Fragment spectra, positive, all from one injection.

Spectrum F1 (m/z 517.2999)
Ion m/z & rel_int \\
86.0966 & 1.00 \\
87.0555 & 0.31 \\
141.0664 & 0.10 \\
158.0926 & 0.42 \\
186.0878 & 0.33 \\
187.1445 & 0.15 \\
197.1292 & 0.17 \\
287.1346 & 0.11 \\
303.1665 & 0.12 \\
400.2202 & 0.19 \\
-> Likely formula C22H40N6O8 ([M+H]+, ion C22H41N6O8+). Likely class: Carboxylic acids and derivatives. Elutes at 106 s.
Chance of each structure for C22H40N6O8 [M+H]+: CC(C)CC(N)C(=O)NC(C(=O)NC(CC(N)=O)C(=O)NC(C)C(=O)NC(C(=O)O)C(C)C)C(C)O (in silico): 10%; something else: 90%
Fragment ions: 86.0966 = C5H12N+; 87.0555 = C3H7N2O+; 141.0664 = C6H9N2O2+; 158.0926 = C6H12N3O2+; 186.0878 = C7H12N3O3+; 187.1445 = C9H19N2O2+; 197.1292 = C10H17N2O2+; 287.1346 = C11H19N4O5+; 303.1665 = C12H23N4O5+; 400.2202 = C17H30N5O6+

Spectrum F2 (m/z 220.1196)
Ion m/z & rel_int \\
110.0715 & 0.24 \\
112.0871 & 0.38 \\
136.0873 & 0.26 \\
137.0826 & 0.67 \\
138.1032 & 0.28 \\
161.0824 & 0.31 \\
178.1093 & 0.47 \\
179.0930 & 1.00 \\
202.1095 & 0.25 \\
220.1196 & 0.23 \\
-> Tentative composition C10H14N5O+. Elutes at 455 s.
Fragment ions: 110.0715 = C5H8N3+; 112.0871 = C5H10N3+; 136.0873 = C7H10N3+ (C3H4N2O lost); 137.0826 = C6H9N4+ (C4H5NO lost); 138.1032 = C7H12N3+ (C3H2N2O lost); 161.0824 = C8H9N4+ (C2H5NO lost); 178.1093 = C8H12N5+ (C2H2O lost); 179.0930 = C8H11N4O+ (C2H3N lost); 202.1095 = C10H12N5+ (H2O lost); 220.1196 = C10H14N5O+ precursor

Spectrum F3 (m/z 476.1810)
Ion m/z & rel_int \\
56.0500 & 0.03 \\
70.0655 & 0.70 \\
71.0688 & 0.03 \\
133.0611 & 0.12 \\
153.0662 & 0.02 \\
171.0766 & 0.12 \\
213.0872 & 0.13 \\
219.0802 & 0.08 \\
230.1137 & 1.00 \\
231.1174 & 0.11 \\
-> Ion formula C18H30N5O8S+; adduct and structure open. Likely class: Carboxylic acids and derivatives. Elutes at 33 s.
Fragment ions: 70.0655 = C4H8N+; 133.0611 = C4H9N2O3+; 171.0766 = C7H11N2O3+; 213.0872 = C9H13N2O4+; 230.1137 = C9H16N3O4+

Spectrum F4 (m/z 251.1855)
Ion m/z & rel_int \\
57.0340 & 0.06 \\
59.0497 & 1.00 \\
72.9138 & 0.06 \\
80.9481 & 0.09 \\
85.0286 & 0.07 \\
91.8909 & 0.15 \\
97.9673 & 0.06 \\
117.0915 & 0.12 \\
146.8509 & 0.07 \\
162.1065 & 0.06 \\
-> Likely formula C12H26O5 ([M+H]+, ion C12H27O5+). Likely class: Organooxygen compounds. Elutes at 167 s.
Chance of each structure for C12H26O5 [M+H]+: Tetrapropylene glycol, CC(O)COC(C)COC(C)COC(C)CO: 52%; CC(O)COC(C)COCC(C)OCC(C)O: 5%; 1-[2-[2-(2-hydroxypropoxy)propoxy]propoxy]propan-2-ol, CC(O)COCC(C)OCC(C)OCC(C)O: 5%; CC(O)COCC(C)OC(C)COCC(C)O: 5%; something else: 33%
Fragment ions: 57.0340 = C3H5O+; 59.0497 = C3H7O+; 85.0286 = C4H5O2+; 117.0915 = C6H13O2+

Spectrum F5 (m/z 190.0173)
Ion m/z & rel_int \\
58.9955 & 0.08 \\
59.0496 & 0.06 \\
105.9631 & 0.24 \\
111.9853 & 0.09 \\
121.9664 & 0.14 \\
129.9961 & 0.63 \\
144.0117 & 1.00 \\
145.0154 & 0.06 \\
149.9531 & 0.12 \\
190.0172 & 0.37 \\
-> Likely formula C6H7NO4S ([M+H]+, ion C6H8NO4S+). Elutes at 86 s.
Chance of each structure for C6H7NO4S [M+H]+: COC(=O)C1=NC(C(=O)O)CS1 (in silico): 13%; Lanthionine ketimine, O=C(O)C1=NC(C(=O)O)CSC1: 10%; O=C(O)CC1N=C(C(=O)O)CS1: 9%; something else: 68%
Fragment ions: 58.9955 = C2H3S+; 59.0496 = C3H7O+; 111.9853 = C4H2NOS+ (C2H6O3 lost); 129.9961 = C4H4NO2S+ (C2H4O2 lost); 144.0117 = C5H6NO2S+ (CH2O2 lost); 190.0172 = C6H8NO4S+ precursor

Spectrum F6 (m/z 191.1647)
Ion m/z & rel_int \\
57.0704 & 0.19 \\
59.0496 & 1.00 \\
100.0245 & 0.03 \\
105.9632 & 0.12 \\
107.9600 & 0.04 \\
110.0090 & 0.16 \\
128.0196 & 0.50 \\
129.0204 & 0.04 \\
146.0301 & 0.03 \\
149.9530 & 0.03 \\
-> Likely formula C10H22O3 ([M+H]+, ion C10H23O3+). Likely class: Organooxygen compounds. Elutes at 219 s.
Chance of each structure for C10H22O3 [M+H]+: 1-(1-butoxypropan-2-yloxy)propan-2-ol, CCCCOCC(C)OCC(C)O: 27%; 2-(2-butoxypropoxy)propan-1-ol, CCCCOC(C)COC(C)CO: 5%; 3-(3-butoxypropoxy)propan-1-ol, CCCCOCCCOCCCO (in silico): 3%; 1-(2-butoxypropoxy)propan-2-ol, CCCCOC(C)COCC(C)O: 3%; something else: 62%
Fragment ions: 57.0704 = C4H9+; 59.0496 = C3H7O+

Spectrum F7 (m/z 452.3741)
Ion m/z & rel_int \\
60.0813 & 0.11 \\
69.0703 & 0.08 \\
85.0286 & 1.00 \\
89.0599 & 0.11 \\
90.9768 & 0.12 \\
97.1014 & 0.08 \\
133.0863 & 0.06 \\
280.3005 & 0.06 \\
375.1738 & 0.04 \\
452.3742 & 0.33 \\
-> Ion formula C27H50NO4+; adduct and structure open. Likely class: Fatty Acyls. Elutes at 338 s.
Fragment ions: 60.0813 = C3H10N+; 69.0703 = C5H9+; 85.0286 = C4H5O2+; 97.1014 = C7H13+; 280.3005 = C19H38N+; 452.3742 = C27H50NO4+ precursor

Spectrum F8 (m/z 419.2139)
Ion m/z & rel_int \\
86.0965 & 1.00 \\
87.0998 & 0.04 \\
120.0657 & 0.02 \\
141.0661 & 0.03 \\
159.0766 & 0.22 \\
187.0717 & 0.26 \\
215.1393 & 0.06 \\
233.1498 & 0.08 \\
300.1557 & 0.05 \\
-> Likely formula C17H30N4O8 ([M+H]+, ion C17H31N4O8+). Likely class: Polypeptides. Elutes at 45 s.
Fragment ions: 86.0965 = C5H12N+; 159.0766 = C6H11N2O3+; 187.0717 = C7H11N2O4+; 215.1393 = C10H19N2O3+; 233.1498 = C10H21N2O4+; 300.1557 = C13H22N3O5+

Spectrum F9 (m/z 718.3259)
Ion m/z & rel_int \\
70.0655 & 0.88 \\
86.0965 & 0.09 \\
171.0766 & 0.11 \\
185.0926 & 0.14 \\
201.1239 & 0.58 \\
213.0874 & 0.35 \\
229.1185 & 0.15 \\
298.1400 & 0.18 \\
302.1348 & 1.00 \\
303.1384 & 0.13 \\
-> Likely formula C29H47N7O14 ([M+H]+, ion C29H48N7O14+). Likely class: Polypeptides. Elutes at 134 s.
Chance of each structure for C29H47N7O14 [M+H]+: CC(C)CC(NC(=O)C(N)CC(=O)O)C(=O)NC(CO)C(=O)NC(C(=O)N1CCCC1C(=O)NC(CC(=O)O)C(=O)NC(C)C(=O)O)C(C)O (in silico): 14%; something else: 86%
Fragment ions: 70.0655 = C4H8N+; 86.0965 = C5H12N+; 171.0766 = C7H11N2O3+; 185.0926 = C8H13N2O3+; 201.1239 = C9H17N2O3+; 213.0874 = C9H13N2O4+; 229.1185 = C10H17N2O4+; 298.1400 = C13H20N3O5+; 302.1348 = C12H20N3O6+

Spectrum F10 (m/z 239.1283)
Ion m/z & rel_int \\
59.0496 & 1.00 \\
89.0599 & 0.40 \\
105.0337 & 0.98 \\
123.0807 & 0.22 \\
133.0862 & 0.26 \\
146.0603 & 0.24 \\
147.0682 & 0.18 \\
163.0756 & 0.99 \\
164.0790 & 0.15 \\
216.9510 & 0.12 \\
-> Likely formula C13H18O4 ([M+H]+, ion C13H19O4+). Likely class: Benzene and substituted derivatives. Elutes at 234 s.
Fragment ions: 59.0496 = C3H7O+; 89.0599 = C4H9O2+; 105.0337 = C7H5O+; 123.0807 = C8H11O+; 133.0862 = C6H13O3+; 163.0756 = C10H11O2+ (C3H8O2 lost)

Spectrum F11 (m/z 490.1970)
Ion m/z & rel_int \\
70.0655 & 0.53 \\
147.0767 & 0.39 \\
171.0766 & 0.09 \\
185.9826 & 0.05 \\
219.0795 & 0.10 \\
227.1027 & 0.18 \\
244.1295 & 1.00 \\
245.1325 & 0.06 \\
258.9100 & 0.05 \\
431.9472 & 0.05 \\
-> Likely formula C19H31N5O8S ([M+H]+, ion C19H32N5O8S+). Likely class: Polypeptides. Elutes at 112 s.
Chance of each structure for C19H31N5O8S [M+H]+: CSCCC(NC(=O)C(N)CC(=O)O)C(=O)N1CCCC1C(=O)NC(CCC(N)=O)C(=O)O (in silico): 16%; CSCCC(N)C(=O)NC(CC(=O)O)C(=O)N1CCCC1C(=O)NC(CCC(N)=O)C(=O)O (in silico): 3%; something else: 81%
Fragment ions: 70.0655 = C4H8N+; 147.0767 = C5H11N2O3+; 171.0766 = C7H11N2O3+; 227.1027 = C10H15N2O4+; 244.1295 = C10H18N3O4+

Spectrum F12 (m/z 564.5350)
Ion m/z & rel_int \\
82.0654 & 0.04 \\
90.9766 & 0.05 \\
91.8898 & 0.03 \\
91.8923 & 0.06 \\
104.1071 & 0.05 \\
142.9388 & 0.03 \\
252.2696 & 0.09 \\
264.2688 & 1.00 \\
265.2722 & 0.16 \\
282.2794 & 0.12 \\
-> Lipid: Cer 18:1;O2/18:1 (C36H69NO3, [M+H]+). Elutes at 418 s.
Fragment ions: 82.0654 = C5H8N+; 252.2696 = C17H34N+; 264.2688 = C18H34N+; 282.2794 = C18H36NO+

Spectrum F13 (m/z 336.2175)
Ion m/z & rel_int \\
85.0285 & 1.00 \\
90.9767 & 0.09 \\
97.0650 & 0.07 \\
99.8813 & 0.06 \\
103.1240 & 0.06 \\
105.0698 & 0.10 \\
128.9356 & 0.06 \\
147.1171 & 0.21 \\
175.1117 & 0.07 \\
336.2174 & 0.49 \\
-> Ion formula C19H30NO4+; adduct and structure open. Likely class: Fatty Acyls. Elutes at 213 s.
Fragment ions: 85.0285 = C4H5O2+; 97.0650 = C6H9O+; 105.0698 = C8H9+; 147.1171 = C11H15+; 175.1117 = C12H15O+; 336.2174 = C19H30NO4+ precursor

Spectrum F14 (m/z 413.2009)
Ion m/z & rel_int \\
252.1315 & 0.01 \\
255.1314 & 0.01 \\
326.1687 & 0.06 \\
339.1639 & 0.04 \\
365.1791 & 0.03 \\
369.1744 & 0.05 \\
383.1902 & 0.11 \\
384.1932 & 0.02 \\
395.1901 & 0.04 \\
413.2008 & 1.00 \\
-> Likely formula C16H30N4O7 ([M+Na]+, ion C16H30N4NaO7+). Elutes at 42 s.
Fragment ions: 252.1315 = C10H19N3NaO3+; 255.1314 = C10H20N2NaO4+; 326.1687 = C13H25N3NaO5+ (C3H5NO2 lost); 339.1639 = C13H24N4NaO5+ (C3H6O2 lost); 365.1791 = C15H26N4NaO5+ (CH4O2 lost); 369.1744 = C14H26N4NaO6+ (C2H4O lost); 383.1902 = C15H28N4NaO6+ (CH2O lost); 395.1901 = C16H28N4NaO6+ (H2O lost); 413.2008 = C16H30N4NaO7+ precursor

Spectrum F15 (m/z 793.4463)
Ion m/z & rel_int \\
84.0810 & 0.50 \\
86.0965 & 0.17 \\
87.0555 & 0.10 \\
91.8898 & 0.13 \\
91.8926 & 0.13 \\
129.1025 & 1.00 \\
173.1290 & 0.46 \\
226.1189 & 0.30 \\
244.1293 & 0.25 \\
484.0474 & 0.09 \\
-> Likely formula C37H60N8O11 ([M+H]+, ion C37H61N8O11+). Elutes at 167 s.
Fragment ions: 84.0810 = C5H10N+; 86.0965 = C5H12N+; 87.0555 = C3H7N2O+; 129.1025 = C6H13N2O+; 173.1290 = C8H17N2O2+; 226.1189 = C10H16N3O3+; 244.1293 = C10H18N3O4+

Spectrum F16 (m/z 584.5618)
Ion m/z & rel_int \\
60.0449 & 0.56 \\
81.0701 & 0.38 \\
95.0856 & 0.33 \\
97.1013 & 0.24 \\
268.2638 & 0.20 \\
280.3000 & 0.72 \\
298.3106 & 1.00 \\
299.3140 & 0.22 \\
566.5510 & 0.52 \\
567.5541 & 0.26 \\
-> Likely formula C36H73NO4 ([M+H]+, ion C36H74NO4+). Likely class: Sphingolipids. Elutes at 400 s.
Fragment ions: 60.0449 = C2H6NO+; 81.0701 = C6H9+; 95.0856 = C7H11+; 97.1013 = C7H13+; 268.2638 = C17H34NO+; 280.3000 = C19H38N+; 298.3106 = C19H40NO+; 566.5510 = C36H72NO3+ (H2O lost)

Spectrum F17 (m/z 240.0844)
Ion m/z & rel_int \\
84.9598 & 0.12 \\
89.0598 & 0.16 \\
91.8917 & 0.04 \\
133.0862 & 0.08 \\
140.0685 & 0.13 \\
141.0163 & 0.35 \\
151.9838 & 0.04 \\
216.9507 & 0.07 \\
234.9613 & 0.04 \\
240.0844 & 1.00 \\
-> Likely formula C9H15NO5 ([M+Na]+, ion C9H15NNaO5+). Likely class: Carboxylic acids and derivatives. Elutes at 79 s.
Chance of each structure for C9H15NO5 [M+Na]+: 2-(3-carboxypropanoylamino)-3-methylbutanoic acid, CC(C)C(NC(=O)CCC(=O)O)C(=O)O: 24%; something else: 76%
Fragment ions: 89.0598 = C4H9O2+; 133.0862 = C6H13O3+; 140.0685 = C5H11NNaO2+; 141.0163 = C4H6NaO4+ (C5H9NO lost); 240.0844 = C9H15NNaO5+ precursor

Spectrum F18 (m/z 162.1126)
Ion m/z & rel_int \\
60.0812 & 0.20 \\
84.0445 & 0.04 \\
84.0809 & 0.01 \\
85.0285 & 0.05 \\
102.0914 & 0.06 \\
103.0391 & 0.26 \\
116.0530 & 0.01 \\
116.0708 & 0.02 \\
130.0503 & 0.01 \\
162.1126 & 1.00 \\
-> Level 3: related to the [M+H]+ ion of 5-Aminovaleric acid betaine, C[N+](C)(C)CCCCC(=O)[O-], with +O -CH2 (+1.9793 Da). Ion C7H16NO3+, neutral C7H15NO3. The scaffold is a hypothesis. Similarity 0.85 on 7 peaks. Elutes at 16 s.
Fragment ions: 60.0812 = C3H10N+; 85.0285 = C4H5O2+ (C3H11NO lost); 103.0391 = C4H7O3+ (C3H9N lost); 162.1126 = C7H16NO3+ precursor

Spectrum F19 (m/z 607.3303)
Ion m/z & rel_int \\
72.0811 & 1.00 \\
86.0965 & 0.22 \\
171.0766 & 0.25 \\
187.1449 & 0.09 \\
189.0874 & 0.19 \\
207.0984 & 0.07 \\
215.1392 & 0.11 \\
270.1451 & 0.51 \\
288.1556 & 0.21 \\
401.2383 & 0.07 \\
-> Likely formula C25H46N6O11 ([M+H]+, ion C25H47N6O11+). Elutes at 120 s.
Fragment ions: 72.0811 = C4H10N+; 86.0965 = C5H12N+; 171.0766 = C7H11N2O3+; 187.1449 = C9H19N2O2+; 189.0874 = C7H13N2O4+; 215.1392 = C10H19N2O3+; 270.1451 = C12H20N3O4+; 288.1556 = C12H22N3O5+; 401.2383 = C17H37O10+

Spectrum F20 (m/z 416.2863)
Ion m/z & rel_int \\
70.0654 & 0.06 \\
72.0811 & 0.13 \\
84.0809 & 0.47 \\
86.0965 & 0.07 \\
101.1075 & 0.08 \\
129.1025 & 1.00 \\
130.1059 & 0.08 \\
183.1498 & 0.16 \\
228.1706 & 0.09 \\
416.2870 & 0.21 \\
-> Likely formula C19H37N5O5 ([M+H]+, ion C19H38N5O5+). Likely class: Carboxylic acids and derivatives. Elutes at 24 s.
Chance of each structure for C19H37N5O5 [M+H]+: CC(NC(=O)C(NC(=O)C(NC(=O)C(N)CCCCN)C(C)C)C(C)C)C(=O)O (in silico): 19%; something else: 81%
Fragment ions: 70.0654 = C4H8N+; 72.0811 = C4H10N+; 84.0809 = C5H10N+; 86.0965 = C5H12N+; 101.1075 = C5H13N2+; 129.1025 = C6H13N2O+; 183.1498 = C10H19N2O+; 228.1706 = C11H22N3O2+; 416.2870 = C19H38N5O5+ precursor

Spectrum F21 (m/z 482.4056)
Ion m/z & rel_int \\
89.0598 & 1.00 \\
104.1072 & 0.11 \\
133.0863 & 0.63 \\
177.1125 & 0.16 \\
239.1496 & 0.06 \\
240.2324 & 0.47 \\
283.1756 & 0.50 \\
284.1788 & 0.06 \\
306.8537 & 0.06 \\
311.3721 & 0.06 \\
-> Ion formula C25H56NO7+; adduct and structure open. Likely class: Organooxygen compounds. Elutes at 399 s.
Fragment ions: 239.1496 = C10H23O6+; 240.2324 = C15H30NO+; 283.1756 = C12H27O7+

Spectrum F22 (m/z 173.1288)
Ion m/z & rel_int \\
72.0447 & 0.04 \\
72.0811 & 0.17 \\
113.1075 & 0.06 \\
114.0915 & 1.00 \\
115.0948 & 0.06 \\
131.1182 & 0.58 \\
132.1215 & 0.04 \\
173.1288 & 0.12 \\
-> Putatively N-(4-acetamidobutyl)acetamide (C8H16N2O2, [M+H]+): CC(=O)NCCCCNC(C)=O. Belongs to Carboxylic acids and derivatives. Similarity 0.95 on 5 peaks. Elutes at 29 s.
Fragment ions: 72.0447 = C3H6NO+; 72.0811 = C4H10N+; 113.1075 = C6H13N2+ (C2H4O2 lost); 114.0915 = C6H12NO+ (C2H5NO lost); 131.1182 = C6H15N2O+ (C2H2O lost); 173.1288 = C8H17N2O2+ precursor

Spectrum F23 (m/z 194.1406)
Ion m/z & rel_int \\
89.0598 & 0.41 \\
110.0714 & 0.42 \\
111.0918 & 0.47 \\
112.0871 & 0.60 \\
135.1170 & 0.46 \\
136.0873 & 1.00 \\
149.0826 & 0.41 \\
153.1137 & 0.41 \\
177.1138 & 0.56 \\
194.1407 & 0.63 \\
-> Ion formula C9H16N5+; adduct and structure open. Elutes at 469 s.
Fragment ions: 110.0714 = C5H8N3+ (C4H8N2 lost); 111.0918 = C6H11N2+ (C3H5N3 lost); 112.0871 = C5H10N3+ (C4H6N2 lost); 136.0873 = C7H10N3+ (C2H6N2 lost); 149.0826 = C7H9N4+ (C2H7N lost); 153.1137 = C7H13N4+ (C2H3N lost); 194.1407 = C9H16N5+ precursor

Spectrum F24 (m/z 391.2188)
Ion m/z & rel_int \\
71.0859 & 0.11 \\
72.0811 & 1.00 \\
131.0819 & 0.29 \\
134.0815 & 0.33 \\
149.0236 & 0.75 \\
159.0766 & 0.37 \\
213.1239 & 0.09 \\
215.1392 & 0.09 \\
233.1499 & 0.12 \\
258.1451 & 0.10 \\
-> Likely formula C16H30N4O7 ([M+H]+, ion C16H31N4O7+). Elutes at 43 s.
Fragment ions: 71.0859 = C5H11+; 72.0811 = C4H10N+; 131.0819 = C5H11N2O2+; 134.0815 = C5H12NO3+; 149.0236 = C8H5O3+; 159.0766 = C6H11N2O3+; 213.1239 = C10H17N2O3+; 215.1392 = C10H19N2O3+; 233.1499 = C10H21N2O4+; 258.1451 = C11H20N3O4+

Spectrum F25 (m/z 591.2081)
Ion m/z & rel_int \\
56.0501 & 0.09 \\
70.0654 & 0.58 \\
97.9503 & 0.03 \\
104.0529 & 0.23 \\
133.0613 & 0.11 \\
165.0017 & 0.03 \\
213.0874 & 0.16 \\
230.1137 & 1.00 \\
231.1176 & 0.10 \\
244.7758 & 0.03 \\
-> Ion formula C22H35N6O11S+; adduct and structure open. Likely class: Polypeptides. Elutes at 45 s.
Fragment ions: 56.0501 = C3H6N+; 70.0654 = C4H8N+; 104.0529 = C4H10NS+; 133.0613 = C4H9N2O3+; 213.0874 = C9H13N2O4+; 230.1137 = C9H16N3O4+

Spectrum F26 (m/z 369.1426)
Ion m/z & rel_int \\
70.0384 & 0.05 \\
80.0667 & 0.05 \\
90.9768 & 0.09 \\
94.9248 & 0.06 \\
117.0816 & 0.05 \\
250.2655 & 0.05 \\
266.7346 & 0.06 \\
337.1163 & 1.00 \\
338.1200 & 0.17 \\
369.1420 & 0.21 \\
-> Likely formula C18H22N2O5 ([M+Na]+, ion C18H22N2NaO5+). Another ion of the same compound would help confirm this. Elutes at 217 s.
Fragment ions: 337.1163 = C17H18N2NaO4+ (CH4O lost); 369.1420 = C18H22N2NaO5+ precursor

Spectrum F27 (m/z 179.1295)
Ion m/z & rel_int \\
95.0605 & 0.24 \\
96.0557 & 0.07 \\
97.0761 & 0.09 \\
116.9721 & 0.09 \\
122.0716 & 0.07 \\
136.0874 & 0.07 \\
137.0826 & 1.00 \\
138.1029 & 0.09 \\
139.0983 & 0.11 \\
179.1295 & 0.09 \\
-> Ion formula C9H15N4+; adduct and structure open. Elutes at 444 s.
Fragment ions: 95.0605 = C5H7N2+ (C4H8N2 lost); 96.0557 = C4H6N3+ (C5H9N lost); 97.0761 = C5H9N2+ (C4H6N2 lost); 122.0716 = C6H8N3+ (C3H7N lost); 136.0874 = C7H10N3+ (C2H5N lost); 137.0826 = C6H9N4+ (C3H6 lost); 138.1029 = C7H12N3+ (C2H3N lost); 139.0983 = C6H11N4+ (C3H4 lost); 179.1295 = C9H15N4+ precursor

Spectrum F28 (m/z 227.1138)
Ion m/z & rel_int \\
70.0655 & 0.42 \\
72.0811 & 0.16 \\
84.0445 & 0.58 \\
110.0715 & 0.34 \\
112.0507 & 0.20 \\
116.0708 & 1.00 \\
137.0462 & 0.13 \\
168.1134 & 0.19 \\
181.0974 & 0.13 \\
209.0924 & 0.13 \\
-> Likely formula C9H14N4O3 ([M+H]+, ion C9H15N4O3+). Elutes at 19 s.
Chance of each structure for C9H14N4O3 [M+H]+: Alanylhistidine, CC(N)C(=O)NC(Cc1cnc[nH]1)C(=O)O: 27%; Carnosine, NCCC(=O)NC(Cc1cnc[nH]1)C(=O)O: 3%; something else: 70%
Fragment ions: 70.0655 = C4H8N+; 72.0811 = C4H10N+; 84.0445 = C4H6NO+; 110.0715 = C5H8N3+; 112.0507 = C4H6N3O+; 116.0708 = C5H10NO2+; 137.0462 = C5H5N4O+ (C4H10O2 lost); 168.1134 = C8H14N3O+ (CHNO2 lost)

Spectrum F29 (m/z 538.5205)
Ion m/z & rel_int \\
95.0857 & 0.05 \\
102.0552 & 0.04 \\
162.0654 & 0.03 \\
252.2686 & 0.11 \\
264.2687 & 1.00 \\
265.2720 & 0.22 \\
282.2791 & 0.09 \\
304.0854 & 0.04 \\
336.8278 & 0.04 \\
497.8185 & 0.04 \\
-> Head-group and chain ions give ceramide: Cer 18:1;O2/16:0, C34H67NO3, [M+H]+. Double-bond positions are not determined. Elutes at 356 s.
Fragment ions: 95.0857 = C7H11+; 252.2686 = C17H34N+; 264.2687 = C18H34N+; 282.2791 = C18H36NO+

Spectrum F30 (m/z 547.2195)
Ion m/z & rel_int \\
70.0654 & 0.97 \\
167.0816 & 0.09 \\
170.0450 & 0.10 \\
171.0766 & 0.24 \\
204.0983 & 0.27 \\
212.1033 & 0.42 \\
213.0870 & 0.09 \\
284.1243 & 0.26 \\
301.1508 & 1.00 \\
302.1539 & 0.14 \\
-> Likely formula C21H34N6O9S ([M+H]+, ion C21H35N6O9S+). Likely class: Polypeptides. Elutes at 78 s.
Chance of each structure for C21H34N6O9S [M+H]+: CSCCC(NC(=O)C(N)CC(=O)O)C(=O)N1CCCC1C(=O)NC(CC(N)=O)C(=O)NC(C)C(=O)O (in silico): 14%; CSCCC(N)C(=O)NC(CC(=O)O)C(=O)N1CCCC1C(=O)NC(CC(N)=O)C(=O)NC(C)C(=O)O (in silico): 3%; something else: 83%
Fragment ions: 70.0654 = C4H8N+; 167.0816 = C8H11N2O2+; 170.0450 = C7H8NO4+; 171.0766 = C7H11N2O3+; 204.0983 = C7H14N3O4+; 212.1033 = C9H14N3O3+; 213.0870 = C9H13N2O4+; 284.1243 = C12H18N3O5+

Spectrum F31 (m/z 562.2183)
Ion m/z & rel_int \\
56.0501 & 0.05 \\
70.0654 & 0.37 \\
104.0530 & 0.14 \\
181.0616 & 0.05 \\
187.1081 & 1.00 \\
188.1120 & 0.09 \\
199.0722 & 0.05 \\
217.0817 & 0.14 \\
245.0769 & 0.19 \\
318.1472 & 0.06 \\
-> Likely formula C22H35N5O10S ([M+H]+, ion C22H36N5O10S+). Likely class: Polypeptides. Elutes at 86 s.
Chance of each structure for C22H35N5O10S [M+H]+: CSCCC(NC(=O)C(CCC(=O)O)NC(=O)C(N)CC(=O)O)C(=O)N1CCCC1C(=O)NC(C)C(=O)O (in silico): 16%; something else: 84%
Fragment ions: 56.0501 = C3H6N+; 70.0654 = C4H8N+; 104.0530 = C4H10NS+; 181.0616 = C8H9N2O3+; 187.1081 = C8H15N2O3+; 199.0722 = C8H11N2O4+; 217.0817 = C8H13N2O5+; 245.0769 = C9H13N2O6+

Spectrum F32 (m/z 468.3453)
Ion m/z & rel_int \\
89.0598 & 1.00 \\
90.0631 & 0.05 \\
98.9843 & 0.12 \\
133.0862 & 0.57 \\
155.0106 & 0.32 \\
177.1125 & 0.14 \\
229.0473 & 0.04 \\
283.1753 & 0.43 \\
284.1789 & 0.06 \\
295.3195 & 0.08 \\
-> Ion formula C23H51NO6P+; adduct and structure open. Likely class: Glycerophospholipids. Elutes at 355 s.
Fragment ions: 98.9843 = H4O4P+; 155.0106 = C3H8O5P+

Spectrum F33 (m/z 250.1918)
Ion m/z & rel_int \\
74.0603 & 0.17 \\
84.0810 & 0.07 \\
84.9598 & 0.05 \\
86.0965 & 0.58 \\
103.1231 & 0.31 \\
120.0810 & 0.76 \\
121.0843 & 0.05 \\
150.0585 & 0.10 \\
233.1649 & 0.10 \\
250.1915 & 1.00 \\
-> Likely formula C14H23N3O ([M+H]+, ion C14H24N3O+). Likely class: Carboxylic acids and derivatives. Elutes at 24 s.
Chance of each structure for C14H23N3O [M+H]+: 2-amino-N-(5-aminopentyl)-3-phenylpropanamide, NCCCCCNC(=O)C(N)Cc1ccccc1 (in silico): 22%; something else: 78%
Fragment ions: 74.0603 = C3H8NO+; 84.0810 = C5H10N+; 86.0965 = C5H12N+; 103.1231 = C5H15N2+; 120.0810 = C8H10N+; 233.1649 = C14H21N2O+ (NH3 lost); 250.1915 = C14H24N3O+ precursor

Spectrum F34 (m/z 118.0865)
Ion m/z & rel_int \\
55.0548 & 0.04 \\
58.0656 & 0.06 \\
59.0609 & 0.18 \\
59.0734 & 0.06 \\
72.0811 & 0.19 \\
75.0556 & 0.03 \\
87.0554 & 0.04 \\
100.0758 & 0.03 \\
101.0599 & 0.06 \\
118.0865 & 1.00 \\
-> Ion formula C5H12NO2+; adduct and structure open. Elutes at 442 s.
Fragment ions: 55.0548 = C4H7+ (CH5NO2 lost); 58.0656 = C3H8N+ (C2H4O2 lost); 72.0811 = C4H10N+ (CH2O2 lost); 100.0758 = C5H10NO+ (H2O lost); 101.0599 = C5H9O2+ (NH3 lost); 118.0865 = C5H12NO2+ precursor

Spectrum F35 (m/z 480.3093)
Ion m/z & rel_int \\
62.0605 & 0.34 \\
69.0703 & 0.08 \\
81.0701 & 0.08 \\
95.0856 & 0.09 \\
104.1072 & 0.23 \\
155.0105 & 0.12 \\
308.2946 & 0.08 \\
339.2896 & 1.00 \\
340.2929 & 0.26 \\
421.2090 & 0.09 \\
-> Ion formula C23H47NO7P+; adduct and structure open. Likely class: Glycerophospholipids. Elutes at 323 s.
Fragment ions: 62.0605 = C2H8NO+; 69.0703 = C5H9+; 81.0701 = C6H9+; 95.0856 = C7H11+; 104.1072 = C5H14NO+; 155.0105 = C3H8O5P+; 308.2946 = C20H38NO+; 339.2896 = C21H39O3+

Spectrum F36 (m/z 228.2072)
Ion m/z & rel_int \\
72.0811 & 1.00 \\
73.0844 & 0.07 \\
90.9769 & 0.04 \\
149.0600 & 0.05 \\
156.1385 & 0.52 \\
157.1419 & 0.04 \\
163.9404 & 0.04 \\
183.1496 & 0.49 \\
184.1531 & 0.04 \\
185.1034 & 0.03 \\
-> Ion formula C12H26N3O+; adduct and structure open. Elutes at 192 s.
Fragment ions: 72.0811 = C4H10N+; 156.1385 = C9H18NO+ (C3H8N2 lost); 183.1496 = C10H19N2O+ (C2H7N lost)

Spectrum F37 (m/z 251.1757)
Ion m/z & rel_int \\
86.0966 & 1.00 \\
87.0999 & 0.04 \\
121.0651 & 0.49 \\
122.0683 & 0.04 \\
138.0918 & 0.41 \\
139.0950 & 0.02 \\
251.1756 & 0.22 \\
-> Likely formula C14H22N2O2 ([M+H]+, ion C14H23N2O2+). Likely class: Carboxylic acids and derivatives. Elutes at 143 s.
Fragment ions: 86.0966 = C5H12N+; 121.0651 = C8H9O+; 138.0918 = C8H12NO+; 251.1756 = C14H23N2O2+ precursor

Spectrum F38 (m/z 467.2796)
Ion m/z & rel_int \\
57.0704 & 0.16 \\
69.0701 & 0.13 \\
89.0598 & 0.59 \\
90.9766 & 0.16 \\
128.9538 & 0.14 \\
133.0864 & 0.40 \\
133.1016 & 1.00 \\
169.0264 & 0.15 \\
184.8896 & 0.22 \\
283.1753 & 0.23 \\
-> Ion formula C29H39O5+; adduct and structure open. Elutes at 420 s.
Chance of each structure: CCCc1ccc(C2OC(C(O)CO)C3OC(c4ccc(CCC)cc4)OC(CCC)C3O2)cc1 as [M+H-H2O]+: 30%; CCCc1ccc(C2OC3C(CCC)OC4COC(c5ccc(CCC)cc5)OC3C4O2)cc1 as [M+H]+: 3%; something else: 67%
Fragment ions: 57.0704 = C4H9+; 69.0701 = C5H9+; 133.1016 = C10H13+

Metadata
Source: Homo sapiens
Mass spectrometer: Q Exactive
Study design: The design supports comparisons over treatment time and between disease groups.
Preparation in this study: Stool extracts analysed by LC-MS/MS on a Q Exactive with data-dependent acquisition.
Sample metadata: time: week 0; clinical group: inflammatory bowel disease; material: feces
Title: Untargeted Metabolomics Samples UCSD
